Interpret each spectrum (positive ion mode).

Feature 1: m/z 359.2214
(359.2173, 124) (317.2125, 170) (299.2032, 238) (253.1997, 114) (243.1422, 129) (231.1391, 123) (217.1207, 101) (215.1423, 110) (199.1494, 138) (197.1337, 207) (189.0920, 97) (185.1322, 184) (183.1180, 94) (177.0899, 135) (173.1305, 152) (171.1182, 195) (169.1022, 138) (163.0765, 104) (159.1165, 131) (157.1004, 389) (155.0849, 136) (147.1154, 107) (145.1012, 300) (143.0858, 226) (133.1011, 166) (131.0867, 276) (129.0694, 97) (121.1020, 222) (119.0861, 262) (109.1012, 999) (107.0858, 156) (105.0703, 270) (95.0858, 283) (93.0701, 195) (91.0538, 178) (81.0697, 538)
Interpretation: Composition C22H31O4+; not identified further. (p = 1.00). Elutes at 8.6 min.
Peak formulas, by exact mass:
  m/z 81.0697 C6H9+
  m/z 91.0538 C7H7+
  m/z 93.0701 C7H9+
  m/z 95.0858 C7H11+
  m/z 105.0703 C8H9+
  m/z 107.0858 C8H11+
  m/z 109.1012 C8H13+
  m/z 119.0861 C9H11+
  m/z 121.1020 C9H13+
  m/z 129.0694 C10H9+
  m/z 133.1011 C10H13+
  m/z 143.0858 C11H11+
  m/z 145.1012 C11H13+
  m/z 155.0849 C12H11+
  m/z 157.1004 C12H13+
  m/z 159.1165 C12H15+
  m/z 185.1322 C14H17+
  m/z 189.0920 C12H13O2+
  m/z 215.1423 C15H19O+
  m/z 231.1391 C15H19O2+
  m/z 317.2125 C20H29O3+ (loss of C2H2O)
  m/z 359.2173 precursor

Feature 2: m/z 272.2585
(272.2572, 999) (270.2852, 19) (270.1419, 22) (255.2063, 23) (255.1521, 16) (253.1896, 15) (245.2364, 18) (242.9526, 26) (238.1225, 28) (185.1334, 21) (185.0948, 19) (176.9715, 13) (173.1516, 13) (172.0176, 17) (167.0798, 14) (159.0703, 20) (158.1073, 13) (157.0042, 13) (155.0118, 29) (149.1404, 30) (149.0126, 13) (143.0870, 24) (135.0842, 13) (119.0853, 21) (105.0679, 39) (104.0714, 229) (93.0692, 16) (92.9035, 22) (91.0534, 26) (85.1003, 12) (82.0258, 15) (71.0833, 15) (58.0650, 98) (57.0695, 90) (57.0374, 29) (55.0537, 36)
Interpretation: Composition C16H34NO2+; not identified further. (p = 0.97). Elutes at 8.6 min.
Possible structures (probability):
  2-(Dodecyldimethylammonio)acetate, CCCCCCCCCCCC[N+](C)(C)CC(=O)[O-] as [M+H]+ 24%
  Dodecyl methacrylate, C=C(C)C(=O)OCCCCCCCCCCCC as [M+NH4]+ 8%
  other 68%
Peak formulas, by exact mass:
  m/z 55.0537 C4H7+
  m/z 57.0695 C4H9+
  m/z 58.0650 C3H8N+
  m/z 85.1003 C6H13+
  m/z 91.0534 C7H7+
  m/z 93.0692 C7H9+
  m/z 104.0714 C4H10NO2+
  m/z 119.0853 C9H11+
  m/z 272.2572 precursor

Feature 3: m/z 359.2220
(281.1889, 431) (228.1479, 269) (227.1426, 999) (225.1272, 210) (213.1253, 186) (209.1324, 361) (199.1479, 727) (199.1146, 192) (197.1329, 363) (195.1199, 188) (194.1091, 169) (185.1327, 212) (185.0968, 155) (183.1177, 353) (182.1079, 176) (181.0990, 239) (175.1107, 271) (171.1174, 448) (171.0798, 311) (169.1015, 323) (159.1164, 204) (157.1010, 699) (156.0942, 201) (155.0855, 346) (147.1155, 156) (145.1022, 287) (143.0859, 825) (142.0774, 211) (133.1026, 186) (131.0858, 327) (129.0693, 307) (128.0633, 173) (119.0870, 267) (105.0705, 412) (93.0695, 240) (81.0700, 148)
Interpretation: Composition C22H31O4+; not identified further. (p = 1.00). Elutes at 8.3 min.
Peak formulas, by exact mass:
  m/z 81.0700 C6H9+
  m/z 93.0695 C7H9+
  m/z 105.0705 C8H9+
  m/z 129.0693 C10H9+
  m/z 131.0858 C10H11+
  m/z 142.0774 C11H10+•
  m/z 143.0859 C11H11+
  m/z 155.0855 C12H11+
  m/z 156.0942 C12H12+•
  m/z 157.1010 C12H13+
  m/z 159.1164 C12H15+
  m/z 169.1015 C13H13+
  m/z 171.0798 C12H11O+
  m/z 171.1174 C13H15+
  m/z 175.1107 C12H15O+
  m/z 182.1079 C14H14+•
  m/z 183.1177 C14H15+
  m/z 185.0968 C13H13O+
  m/z 185.1327 C14H17+
  m/z 194.1091 C15H14+•
  m/z 197.1329 C15H17+
  m/z 199.1479 C15H19+
  m/z 209.1324 C16H17+
  m/z 225.1272 C16H17O+
  m/z 227.1426 C16H19O+
  m/z 281.1889 C20H25O+ (loss of C2H6O3)

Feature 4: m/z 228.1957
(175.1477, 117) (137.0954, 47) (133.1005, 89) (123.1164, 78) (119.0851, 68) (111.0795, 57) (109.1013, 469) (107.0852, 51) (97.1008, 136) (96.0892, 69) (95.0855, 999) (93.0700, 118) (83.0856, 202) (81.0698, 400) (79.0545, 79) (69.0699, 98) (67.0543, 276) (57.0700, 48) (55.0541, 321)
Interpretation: Composition C13H26NO2+; not identified further. (p = 1.00). Elutes at 8.3 min.
Peak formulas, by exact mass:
  m/z 55.0541 C4H7+
  m/z 57.0700 C4H9+
  m/z 67.0543 C5H7+
  m/z 69.0699 C5H9+
  m/z 79.0545 C6H7+
  m/z 81.0698 C6H9+
  m/z 83.0856 C6H11+
  m/z 93.0700 C7H9+
  m/z 95.0855 C7H11+
  m/z 97.1008 C7H13+
  m/z 107.0852 C8H11+
  m/z 109.1013 C8H13+
  m/z 111.0795 C7H11O+
  m/z 119.0851 C9H11+
  m/z 123.1164 C9H15+
  m/z 133.1005 C10H13+ (loss of C3H13NO2)
  m/z 175.1477 C13H19+ (loss of 2 H2O + NH3)

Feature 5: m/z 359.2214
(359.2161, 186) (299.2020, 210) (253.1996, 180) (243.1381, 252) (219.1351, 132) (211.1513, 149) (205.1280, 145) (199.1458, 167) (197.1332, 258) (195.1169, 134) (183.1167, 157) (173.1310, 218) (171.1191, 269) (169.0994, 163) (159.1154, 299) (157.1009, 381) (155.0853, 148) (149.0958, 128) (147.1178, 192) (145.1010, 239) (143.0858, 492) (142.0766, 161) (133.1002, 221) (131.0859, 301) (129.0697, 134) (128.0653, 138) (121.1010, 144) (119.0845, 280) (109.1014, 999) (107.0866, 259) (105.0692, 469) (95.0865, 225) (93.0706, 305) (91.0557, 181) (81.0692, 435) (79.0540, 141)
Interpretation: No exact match. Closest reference: 7-hydroxy-1,4a-dimethyl-9-oxo-7-propan-2-yl-2,3,4,4b,5,6,10,10a-octahydrophenanthrene-1-carboxylic acid, CC(C)C1(O)C=C2C(=O)CC3C(C)(C(=O)O)CCCC3(C)C2CC1 ([M+H-H2O]+ 317.2111), shifted by +42.0106 (+C2H2O). Ion formula C22H31O4+. Treat the relationship as a lead only. Elutes at 8.6 min.
Peak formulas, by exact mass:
  m/z 79.0540 C6H7+
  m/z 81.0692 C6H9+
  m/z 93.0706 C7H9+
  m/z 105.0692 C8H9+
  m/z 109.1014 C8H13+
  m/z 119.0845 C9H11+
  m/z 121.1010 C9H13+
  m/z 129.0697 C10H9+
  m/z 131.0859 C10H11+
  m/z 133.1002 C10H13+
  m/z 143.0858 C11H11+
  m/z 145.1010 C11H13+
  m/z 147.1178 C11H15+
  m/z 149.0958 C10H13O+
  m/z 155.0853 C12H11+
  m/z 157.1009 C12H13+
  m/z 183.1167 C14H15+
  m/z 195.1169 C15H15+
  m/z 197.1332 C15H17+
  m/z 243.1381 C16H19O2+
  m/z 299.2020 C20H27O2+ (loss of C2H4O2)

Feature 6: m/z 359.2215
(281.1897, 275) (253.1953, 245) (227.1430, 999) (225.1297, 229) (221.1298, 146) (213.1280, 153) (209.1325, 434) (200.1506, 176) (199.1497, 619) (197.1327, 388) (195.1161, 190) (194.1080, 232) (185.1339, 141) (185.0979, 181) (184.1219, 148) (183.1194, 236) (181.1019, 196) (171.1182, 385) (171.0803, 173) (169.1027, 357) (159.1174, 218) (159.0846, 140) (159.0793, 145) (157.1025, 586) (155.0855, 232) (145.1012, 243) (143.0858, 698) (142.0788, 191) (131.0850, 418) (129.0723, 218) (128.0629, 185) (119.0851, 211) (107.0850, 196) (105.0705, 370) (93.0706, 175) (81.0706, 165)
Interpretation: Composition C22H31O4+; not identified further. (p = 1.00). Elutes at 8.3 min.
Peak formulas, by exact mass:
  m/z 81.0706 C6H9+
  m/z 93.0706 C7H9+
  m/z 105.0705 C8H9+
  m/z 107.0850 C8H11+
  m/z 119.0851 C9H11+
  m/z 128.0629 C10H8+•
  m/z 131.0850 C10H11+
  m/z 143.0858 C11H11+
  m/z 145.1012 C11H13+
  m/z 155.0855 C12H11+
  m/z 159.1174 C12H15+
  m/z 171.0803 C12H11O+
  m/z 181.1019 C14H13+
  m/z 194.1080 C15H14+•
  m/z 195.1161 C15H15+
  m/z 197.1327 C15H17+
  m/z 209.1325 C16H17+
  m/z 213.1280 C15H17O+
  m/z 227.1430 C16H19O+
  m/z 253.1953 C19H25+
  m/z 281.1897 C20H25O+ (loss of C2H6O3)

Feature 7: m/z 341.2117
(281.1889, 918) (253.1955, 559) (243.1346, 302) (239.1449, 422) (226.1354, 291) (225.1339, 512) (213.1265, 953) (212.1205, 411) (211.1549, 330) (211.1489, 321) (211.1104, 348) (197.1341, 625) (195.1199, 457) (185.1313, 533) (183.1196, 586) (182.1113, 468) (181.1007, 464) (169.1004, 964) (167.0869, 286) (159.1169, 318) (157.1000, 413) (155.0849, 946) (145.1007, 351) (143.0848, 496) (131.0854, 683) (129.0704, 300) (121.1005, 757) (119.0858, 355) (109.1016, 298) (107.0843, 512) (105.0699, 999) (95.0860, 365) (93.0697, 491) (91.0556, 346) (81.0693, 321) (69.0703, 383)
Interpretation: Composition C22H29O3+; not identified further. (p = 0.98). Elutes at 8.4 min.
Peak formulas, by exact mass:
  m/z 69.0703 C5H9+
  m/z 81.0693 C6H9+
  m/z 93.0697 C7H9+
  m/z 95.0860 C7H11+
  m/z 105.0699 C8H9+
  m/z 109.1016 C8H13+
  m/z 119.0858 C9H11+
  m/z 121.1005 C9H13+
  m/z 129.0704 C10H9+
  m/z 131.0854 C10H11+
  m/z 143.0848 C11H11+
  m/z 145.1007 C11H13+
  m/z 155.0849 C12H11+
  m/z 159.1169 C12H15+
  m/z 169.1004 C13H13+
  m/z 181.1007 C14H13+
  m/z 211.1489 C16H19+
  m/z 212.1205 C15H16O+•
  m/z 213.1265 C15H17O+
  m/z 226.1354 C16H18O+•
  m/z 253.1955 C19H25+ (loss of C3H4O3)
  m/z 281.1889 C20H25O+ (loss of C2H4O2)

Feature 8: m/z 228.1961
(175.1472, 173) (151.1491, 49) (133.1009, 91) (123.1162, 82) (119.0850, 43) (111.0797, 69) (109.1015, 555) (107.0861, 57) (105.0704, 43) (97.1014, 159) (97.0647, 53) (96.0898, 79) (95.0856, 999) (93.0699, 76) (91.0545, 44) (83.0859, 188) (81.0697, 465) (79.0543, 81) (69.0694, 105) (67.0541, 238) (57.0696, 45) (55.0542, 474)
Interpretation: Composition C13H26NO2+; not identified further. (p = 0.98). Elutes at 8.3 min.
Peak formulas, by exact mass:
  m/z 55.0542 C4H7+
  m/z 57.0696 C4H9+
  m/z 67.0541 C5H7+
  m/z 69.0694 C5H9+
  m/z 79.0543 C6H7+
  m/z 81.0697 C6H9+
  m/z 83.0859 C6H11+
  m/z 91.0545 C7H7+
  m/z 93.0699 C7H9+
  m/z 95.0856 C7H11+
  m/z 97.0647 C6H9O+
  m/z 97.1014 C7H13+
  m/z 105.0704 C8H9+
  m/z 107.0861 C8H11+
  m/z 109.1015 C8H13+
  m/z 111.0797 C7H11O+
  m/z 119.0850 C9H11+
  m/z 123.1162 C9H15+
  m/z 133.1009 C10H13+ (loss of C3H13NO2)
  m/z 175.1472 C13H19+ (loss of 2 H2O + NH3)

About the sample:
Sample origin: Dictyotales
Mass spectrometer: UHPLC-ESI-MS qTof
Preparation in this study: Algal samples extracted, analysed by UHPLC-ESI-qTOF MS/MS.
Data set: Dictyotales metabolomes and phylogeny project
Keywords: Dictyotales, Biogeography, Chemotaxonomy, Phylogeny
